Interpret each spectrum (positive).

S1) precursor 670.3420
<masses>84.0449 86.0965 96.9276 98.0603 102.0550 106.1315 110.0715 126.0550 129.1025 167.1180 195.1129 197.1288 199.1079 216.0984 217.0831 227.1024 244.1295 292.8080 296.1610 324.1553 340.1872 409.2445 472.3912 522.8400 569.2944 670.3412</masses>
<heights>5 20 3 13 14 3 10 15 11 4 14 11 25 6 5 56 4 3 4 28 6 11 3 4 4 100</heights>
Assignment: Likely formula C29H47N7O11 ([M+H]+, ion C29H48N7O11+). tR 110 s.
Assigned peaks: 670.3412 = precursor; 569.2944 = C25H41N6O9+ (C4H7NO2 lost); 324.1553 = C15H22N3O5+; 244.1295 = C10H18N3O4+; 227.1024 = C10H15N2O4+; 217.0831 = C9H9N6O+; 199.1079 = C9H15N2O3+; 197.1288 = C10H17N2O2+; 195.1129 = C10H15N2O2+; 167.1180 = C9H15N2O+; 129.1025 = C6H13N2O+; 126.0550 = C6H8NO2+; 110.0715 = C5H8N3+; 102.0550 = C4H8NO2+; 98.0603 = C5H8NO+; 86.0965 = C5H12N+; 84.0449 = C4H6NO+

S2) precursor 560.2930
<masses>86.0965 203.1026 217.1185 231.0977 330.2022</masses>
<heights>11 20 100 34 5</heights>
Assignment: Likely formula C24H41N5O10 ([M+H]+, ion C24H42N5O10+). Likely class: Polypeptides. tR 111 s.
Assigned peaks: 330.2022 = C15H28N3O5+; 231.0977 = C9H15N2O5+; 217.1185 = C9H17N2O4+; 203.1026 = C8H15N2O4+; 86.0965 = C5H12N+
Ranked candidates for C24H41N5O10 [M+H]+: CCC(C)C(NC(=O)C(CCC(=O)O)NC(=O)C(N)C(C)O)C(=O)N1CCCC1C(=O)NC(C(=O)O)C(C)O (in silico) (0.12); CC(C)CC(NC(=O)C(CCC(=O)O)NC(=O)C(N)C(C)O)C(=O)N1CCCC1C(=O)NC(C(=O)O)C(C)O (in silico) (0.07); other (0.81)

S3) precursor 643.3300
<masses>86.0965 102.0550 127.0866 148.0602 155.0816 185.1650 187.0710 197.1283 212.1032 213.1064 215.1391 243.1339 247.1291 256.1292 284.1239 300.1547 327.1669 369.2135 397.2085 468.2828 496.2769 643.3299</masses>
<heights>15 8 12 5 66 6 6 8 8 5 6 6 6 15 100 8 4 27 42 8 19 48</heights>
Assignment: Likely formula C28H46N6O11 ([M+H]+, ion C28H47N6O11+). tR 112 s.
Assigned peaks: 643.3299 = precursor; 468.2828 = C22H38N5O6+ (C6H9NO5 lost); 327.1669 = C14H23N4O5+; 300.1547 = C13H22N3O5+; 284.1239 = C12H18N3O5+; 256.1292 = C11H18N3O4+; 247.1291 = C10H19N2O5+; 243.1339 = C11H19N2O4+; 215.1391 = C10H19N2O3+; 212.1032 = C9H14N3O3+; 197.1283 = C10H17N2O2+; 187.0710 = C7H11N2O4+; 185.1650 = C10H21N2O+; 155.0816 = C7H11N2O2+; 148.0602 = C5H10NO4+; 127.0866 = C6H11N2O+; 102.0550 = C4H8NO2+; 86.0965 = C5H12N+

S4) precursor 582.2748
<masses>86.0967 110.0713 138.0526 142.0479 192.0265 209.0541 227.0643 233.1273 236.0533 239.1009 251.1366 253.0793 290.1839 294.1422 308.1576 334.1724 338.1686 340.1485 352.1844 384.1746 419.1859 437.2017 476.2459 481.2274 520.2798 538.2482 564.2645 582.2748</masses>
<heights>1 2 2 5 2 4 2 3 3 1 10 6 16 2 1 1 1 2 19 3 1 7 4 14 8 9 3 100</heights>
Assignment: Likely formula C24H41N5O10 ([M+Na]+, ion C24H41N5NaO10+). tR 112 s.
Assigned peaks: 582.2748 = precursor; 564.2645 = C24H39N5NaO9+ (H2O lost); 538.2482 = C22H37N5NaO9+ (C2H4O lost); 481.2274 = C20H34N4NaO8+ (C4H7NO2 lost); 476.2459 = C20H39NNaO10+ (C4H2N4 lost); 384.1746 = C15H27N3NaO7+ (C9H14N2O3 lost); 352.1844 = C15H27N3NaO5+; 340.1485 = C13H23N3NaO6+; 334.1724 = C12H24N5O6+; 290.1839 = C14H25N3NaO2+; 253.0793 = C9H14N2NaO5+; 251.1366 = C11H20N2NaO3+; 239.1009 = C9H16N2NaO4+; 236.0533 = C9H11NNaO5+; 233.1273 = C11H15N5O+•; 227.0643 = C7H12N2NaO5+; 209.0541 = C7H10N2NaO4+; 192.0265 = C7H7NNaO4+; 142.0479 = C4H9NNaO3+; 138.0526 = C5H9NNaO2+; 110.0713 = C5H8N3+; 86.0967 = C5H12N+

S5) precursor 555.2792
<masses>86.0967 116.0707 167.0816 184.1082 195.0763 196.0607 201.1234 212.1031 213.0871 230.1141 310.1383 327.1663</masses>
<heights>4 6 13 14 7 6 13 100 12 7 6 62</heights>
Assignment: Likely formula C24H38N6O9 ([M+H]+, ion C24H39N6O9+). tR 112 s.
Assigned peaks: 230.1141 = C9H16N3O4+; 213.0871 = C9H13N2O4+; 212.1031 = C9H14N3O3+; 201.1234 = C9H17N2O3+; 196.0607 = C9H10NO4+; 195.0763 = C9H11N2O3+; 184.1082 = C8H14N3O2+; 167.0816 = C8H11N2O2+; 116.0707 = C5H10NO2+; 86.0967 = C5H12N+
Ranked candidates for C24H38N6O9 [M+H]+: CCC(C)C(NC(=O)C(N)CC(=O)O)C(=O)N1CCCC1C(=O)NC(CC(N)=O)C(=O)N1CCCC1C(=O)O (in silico) (0.07); CC(C)CC(NC(=O)C(N)CC(=O)O)C(=O)N1CCCC1C(=O)NC(CC(N)=O)C(=O)N1CCCC1C(=O)O (in silico) (0.03); other (0.90)

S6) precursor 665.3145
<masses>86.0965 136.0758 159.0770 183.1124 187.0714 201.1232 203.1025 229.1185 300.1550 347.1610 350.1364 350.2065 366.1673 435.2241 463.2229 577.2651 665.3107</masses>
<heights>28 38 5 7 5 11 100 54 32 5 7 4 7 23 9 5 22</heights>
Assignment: Likely formula C30H44N6O11 ([M+H]+, ion C30H45N6O11+). tR 113 s.
Assigned peaks: 665.3107 = precursor; 463.2229 = C27H31N2O5+; 300.1550 = C13H22N3O5+; 229.1185 = C10H17N2O4+; 203.1025 = C8H15N2O4+; 201.1232 = C9H17N2O3+; 187.0714 = C7H11N2O4+; 183.1124 = C9H15N2O2+; 159.0770 = C6H11N2O3+; 136.0758 = C8H10NO+; 86.0965 = C5H12N+
Ranked candidates for C30H44N6O11 [M+H]+: CC(C)CC(N)C(=O)NC(CC(=O)O)C(=O)NC(C)C(=O)NC(Cc1ccc(O)cc1)C(=O)N1CCCC1C(=O)NC(CO)C(=O)O (in silico) (0.17); other (0.83)

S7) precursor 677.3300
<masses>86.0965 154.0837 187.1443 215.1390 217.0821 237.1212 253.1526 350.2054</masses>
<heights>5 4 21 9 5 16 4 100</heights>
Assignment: No confident match or formula. tR 113 s.

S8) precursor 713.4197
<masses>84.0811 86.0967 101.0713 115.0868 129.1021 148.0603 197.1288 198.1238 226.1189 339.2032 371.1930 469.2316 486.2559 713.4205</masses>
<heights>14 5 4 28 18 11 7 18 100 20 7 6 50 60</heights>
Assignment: Likely formula C32H56N8O10 ([M+H]+, ion C32H57N8O10+). Likely class: Carboxylic acids and derivatives. tR 113 s.
Assigned peaks: 713.4205 = precursor; 486.2559 = C21H36N5O8+; 226.1189 = C10H16N3O3+; 198.1238 = C9H16N3O2+; 197.1288 = C10H17N2O2+; 148.0603 = C5H10NO4+; 129.1021 = C6H13N2O+; 115.0868 = C5H11N2O+; 101.0713 = C4H9N2O+; 86.0967 = C5H12N+; 84.0811 = C5H10N+

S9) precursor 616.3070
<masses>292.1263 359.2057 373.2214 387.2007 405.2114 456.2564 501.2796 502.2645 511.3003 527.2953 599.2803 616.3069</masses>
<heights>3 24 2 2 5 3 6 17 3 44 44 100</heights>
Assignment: Likely formula C27H43N7O8 ([M+Na]+, ion C27H43N7NaO8+). tR 115 s.
Assigned peaks: 616.3069 = precursor; 599.2803 = C27H40N6NaO8+ (NH3 lost); 527.2953 = C25H40N6NaO5+ (C2H3NO3 lost); 501.2796 = C23H38N6NaO5+ (C4H5NO3 lost); 405.2114 = C18H30N4NaO5+

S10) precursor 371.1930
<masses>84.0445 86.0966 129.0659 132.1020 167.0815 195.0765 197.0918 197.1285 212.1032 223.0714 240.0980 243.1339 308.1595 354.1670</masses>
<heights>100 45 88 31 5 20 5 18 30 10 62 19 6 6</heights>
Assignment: Likely formula C16H26N4O6 ([M+H]+, ion C16H27N4O6+). tR 115 s.
Assigned peaks: 354.1670 = C16H24N3O6+ (NH3 lost); 308.1595 = C15H22N3O4+ (CH5NO2 lost); 243.1339 = C11H19N2O4+ (C5H8N2O2 lost); 240.0980 = C10H14N3O4+ (C6H13NO2 lost); 223.0714 = C10H11N2O4+ (C6H16N2O2 lost); 212.1032 = C9H14N3O3+ (C7H13NO3 lost); 197.1285 = C10H17N2O2+ (C6H10N2O4 lost); 197.0918 = C9H13N2O3+ (C7H14N2O3 lost); 195.0765 = C9H11N2O3+ (C7H16N2O3 lost); 167.0815 = C8H11N2O2+; 132.1020 = C6H14NO2+; 129.0659 = C5H9N2O2+; 86.0966 = C5H12N+; 84.0445 = C4H6NO+
Ranked candidates for C16H26N4O6 [M+H]+: CC(C)CC(NC(=O)C(CCC(N)=O)NC(=O)C1CCC(=O)N1)C(=O)O (in silico) (0.09); CCC(C)C(NC(=O)C(CCC(N)=O)NC(=O)C1CCC(=O)N1)C(=O)O (in silico) (0.03); other (0.88)

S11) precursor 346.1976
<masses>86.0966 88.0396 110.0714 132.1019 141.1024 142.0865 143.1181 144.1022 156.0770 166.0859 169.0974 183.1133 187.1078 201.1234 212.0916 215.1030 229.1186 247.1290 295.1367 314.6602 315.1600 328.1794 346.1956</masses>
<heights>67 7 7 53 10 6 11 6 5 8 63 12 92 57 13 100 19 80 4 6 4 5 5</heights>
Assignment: Likely formula C15H27N3O6 ([M+H]+, ion C15H28N3O6+). Likely class: Polypeptides. tR 115 s.
Assigned peaks: 346.1956 = precursor; 247.1290 = C10H19N2O5+ (C5H9NO lost); 229.1186 = C10H17N2O4+ (C5H11NO2 lost); 215.1030 = C9H15N2O4+ (C6H13NO2 lost); 212.0916 = C10H14NO4+ (C5H14N2O2 lost); 201.1234 = C9H17N2O3+ (C6H11NO3 lost); 187.1078 = C8H15N2O3+ (C7H13NO3 lost); 183.1133 = C9H15N2O2+ (C6H13NO4 lost); 169.0974 = C8H13N2O2+ (C7H15NO4 lost); 166.0859 = C9H12NO2+ (C6H16N2O4 lost); 156.0770 = C6H10N3O2+ (C9H18O4 lost); 144.1022 = C7H14NO2+; 143.1181 = C7H15N2O+; 142.0865 = C7H12NO2+; 141.1024 = C7H13N2O+; 132.1019 = C6H14NO2+; 110.0714 = C5H8N3+; 88.0396 = C3H6NO2+; 86.0966 = C5H12N+
Ranked candidates for C15H27N3O6 [M+H]+: Val-Asp-Ile, CCC(C)C(NC(=O)C(CC(=O)O)NC(=O)C(N)C(C)C)C(=O)O (0.06); Asp-Val-Ile, CCC(C)C(NC(=O)C(NC(=O)C(N)CC(=O)O)C(C)C)C(=O)O (0.04); Leu-Asp-Val, CC(C)CC(N)C(=O)NC(CC(=O)O)C(=O)NC(C(=O)O)C(C)C (0.04); Val-Asp-Leu, CC(C)CC(NC(=O)C(CC(=O)O)NC(=O)C(N)C(C)C)C(=O)O (0.03); Asp-Val-Leu, CC(C)CC(NC(=O)C(NC(=O)C(N)CC(=O)O)C(C)C)C(=O)O (0.03); other (0.80)

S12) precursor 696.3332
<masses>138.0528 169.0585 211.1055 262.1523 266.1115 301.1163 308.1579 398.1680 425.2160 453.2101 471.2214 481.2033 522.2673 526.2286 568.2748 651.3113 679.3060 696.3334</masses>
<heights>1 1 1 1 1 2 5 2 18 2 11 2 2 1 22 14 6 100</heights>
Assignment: Likely formula C32H47N7O9 ([M+Na]+, ion C32H47N7NaO9+). tR 116 s.
Assigned peaks: 696.3334 = precursor; 679.3060 = C32H44N6NaO9+ (NH3 lost); 651.3113 = C31H44N6NaO8+ (CH3NO lost); 262.1523 = C12H21N3NaO2+; 211.1055 = C8H16N2NaO3+; 169.0585 = C5H10N2NaO3+
Ranked candidates for C32H47N7O9 [M+Na]+: CC(N)C(=O)NC(C(=O)N1CCCC1C(=O)NC(Cc1ccc(O)cc1)C(=O)N1CCCC1C(=O)NC(CCC(N)=O)C(=O)O)C(C)C (0.43); CC(=O)NCCCCC(N)C(=O)N1CCCC1C(=O)NC(Cc1ccc(O)cc1)C(=O)N1CCCC1C(=O)NC(CCC(N)=O)C(=O)O (in silico) (0.05); other (0.52)

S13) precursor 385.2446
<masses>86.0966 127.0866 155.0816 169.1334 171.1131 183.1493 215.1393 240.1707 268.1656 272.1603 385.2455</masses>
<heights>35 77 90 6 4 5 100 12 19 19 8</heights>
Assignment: Composition C18H33N4O5+; not identified further. Likely class: Polypeptides. tR 116 s.
Assigned peaks: 385.2455 = precursor; 272.1603 = C12H22N3O4+ (C6H11NO lost); 268.1656 = C13H22N3O3+ (C5H11NO2 lost); 240.1707 = C12H22N3O2+ (C6H11NO3 lost); 215.1393 = C10H19N2O3+ (C8H14N2O2 lost); 183.1493 = C10H19N2O+; 171.1131 = C8H15N2O2+; 169.1334 = C9H17N2O+; 155.0816 = C7H11N2O2+; 127.0866 = C6H11N2O+; 86.0966 = C5H12N+

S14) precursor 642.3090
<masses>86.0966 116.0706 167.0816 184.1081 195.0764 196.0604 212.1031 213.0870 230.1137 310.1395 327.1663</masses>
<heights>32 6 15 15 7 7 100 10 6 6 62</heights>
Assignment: Composition C27H44N7O11+; not identified further. tR 117 s.
Assigned peaks: 310.1395 = C14H20N3O5+; 230.1137 = C9H16N3O4+; 213.0870 = C9H13N2O4+; 212.1031 = C9H14N3O3+; 196.0604 = C9H10NO4+; 195.0764 = C9H11N2O3+; 184.1081 = C8H14N3O2+; 167.0816 = C8H11N2O2+; 116.0706 = C5H10NO2+; 86.0966 = C5H12N+

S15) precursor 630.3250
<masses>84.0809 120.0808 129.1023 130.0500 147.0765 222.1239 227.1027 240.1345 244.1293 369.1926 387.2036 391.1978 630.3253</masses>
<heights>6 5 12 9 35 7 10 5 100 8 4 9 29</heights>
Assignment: Likely formula C30H43N7O8 ([M+H]+, ion C30H44N7O8+). tR 117 s.
Assigned peaks: 630.3253 = precursor; 391.1978 = C19H27N4O5+; 387.2036 = C20H27N4O4+; 369.1926 = C20H25N4O3+; 244.1293 = C10H18N3O4+; 240.1345 = C11H18N3O3+; 227.1027 = C10H15N2O4+; 222.1239 = C11H16N3O2+; 147.0765 = C5H11N2O3+; 130.0500 = C5H8NO3+; 129.1023 = C6H13N2O+; 120.0808 = C8H10N+; 84.0809 = C5H10N+
Ranked candidates for C30H43N7O8 [M+H]+: NCCCCC(NC(=O)C1CCC(=O)N1)C(=O)NC(Cc1ccccc1)C(=O)N1CCCC1C(=O)NC(CCC(N)=O)C(=O)O (in silico) (0.23); other (0.77)

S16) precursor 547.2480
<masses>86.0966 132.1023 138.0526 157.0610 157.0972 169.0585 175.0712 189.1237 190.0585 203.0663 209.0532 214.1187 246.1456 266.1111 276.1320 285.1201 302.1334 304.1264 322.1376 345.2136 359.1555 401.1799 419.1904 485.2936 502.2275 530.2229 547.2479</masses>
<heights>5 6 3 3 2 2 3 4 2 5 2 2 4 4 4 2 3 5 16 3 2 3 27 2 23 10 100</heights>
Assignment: Likely formula C23H36N6O8 ([M+Na]+, ion C23H36N6NaO8+). Likely class: Polypeptides. tR 118 s.
Assigned peaks: 547.2479 = precursor; 530.2229 = C23H33N5NaO8+ (NH3 lost); 502.2275 = C22H33N5NaO7+ (CH3NO lost); 401.1799 = C18H26N4NaO5+ (C5H10N2O3 lost); 359.1555 = C14H23N4O7+ (C9H13N2NaO lost); 322.1376 = C13H21N3NaO5+; 276.1320 = C12H19N3NaO3+; 266.1111 = C10H17N3NaO4+; 214.1187 = C9H16N3O3+; 209.0532 = C7H10N2NaO4+; 203.0663 = C7H11N2O5+; 190.0585 = C7H9N3NaO2+; 189.1237 = C8H17N2O3+; 169.0585 = C5H10N2NaO3+; 157.0972 = C7H13N2O2+; 157.0610 = C6H9N2O3+; 138.0526 = C5H9NNaO2+; 132.1023 = C6H14NO2+; 86.0966 = C5H12N+
Ranked candidates for C23H36N6O8 [M+Na]+: CCC(C)C(NC(=O)CNC(=O)C1CCC(=O)N1)C(=O)N1CCCC1C(=O)NC(CCC(N)=O)C(=O)O (in silico) (0.08); CC(C)CC(NC(=O)CNC(=O)C1CCC(=O)N1)C(=O)N1CCCC1C(=O)NC(CCC(N)=O)C(=O)O (in silico) (0.03); other (0.89)

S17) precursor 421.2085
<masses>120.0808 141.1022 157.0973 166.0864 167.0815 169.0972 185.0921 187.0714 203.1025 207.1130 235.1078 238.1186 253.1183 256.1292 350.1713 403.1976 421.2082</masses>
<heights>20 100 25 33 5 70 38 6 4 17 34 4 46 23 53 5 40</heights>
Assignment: Likely formula C20H28N4O6 ([M+H]+, ion C20H29N4O6+). tR 118 s.
Assigned peaks: 421.2082 = precursor; 403.1976 = C20H27N4O5+ (H2O lost); 350.1713 = C17H24N3O5+ (C3H5NO lost); 256.1292 = C11H18N3O4+ (C9H11NO2 lost); 253.1183 = C12H17N2O4+ (C8H12N2O2 lost); 238.1186 = C11H16N3O3+ (C9H13NO3 lost); 235.1078 = C12H15N2O3+ (C8H14N2O3 lost); 207.1130 = C11H15N2O2+; 203.1025 = C8H15N2O4+; 187.0714 = C7H11N2O4+; 185.0921 = C8H13N2O3+; 169.0972 = C8H13N2O2+; 167.0815 = C8H11N2O2+; 166.0864 = C9H12NO2+; 157.0973 = C7H13N2O2+; 141.1022 = C7H13N2O+; 120.0808 = C8H10N+
Ranked candidates for C20H28N4O6 [M+H]+: CC(N)C(=O)N1CCCC1C(=O)NC(CO)C(=O)NC(Cc1ccccc1)C(=O)O (in silico) (0.22); other (0.78)

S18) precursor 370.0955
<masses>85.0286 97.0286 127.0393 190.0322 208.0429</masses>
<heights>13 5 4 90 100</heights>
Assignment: Best ion formula, uncertain: C16H20NO7S+. tR 119 s.
Assigned peaks: 208.0429 = C10H10NO2S+ (C6H10O5 lost); 190.0322 = C10H8NOS+ (C6H12O6 lost); 127.0393 = C6H7O3+; 97.0286 = C5H5O2+; 85.0286 = C4H5O2+

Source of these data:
The study covers: Pseudomonas, Bacillus
Mass spectrometer: Q Exactive
Time: 96 h
Medium: LB agar
Dataset: Pseud Bac timecourse 2
Repository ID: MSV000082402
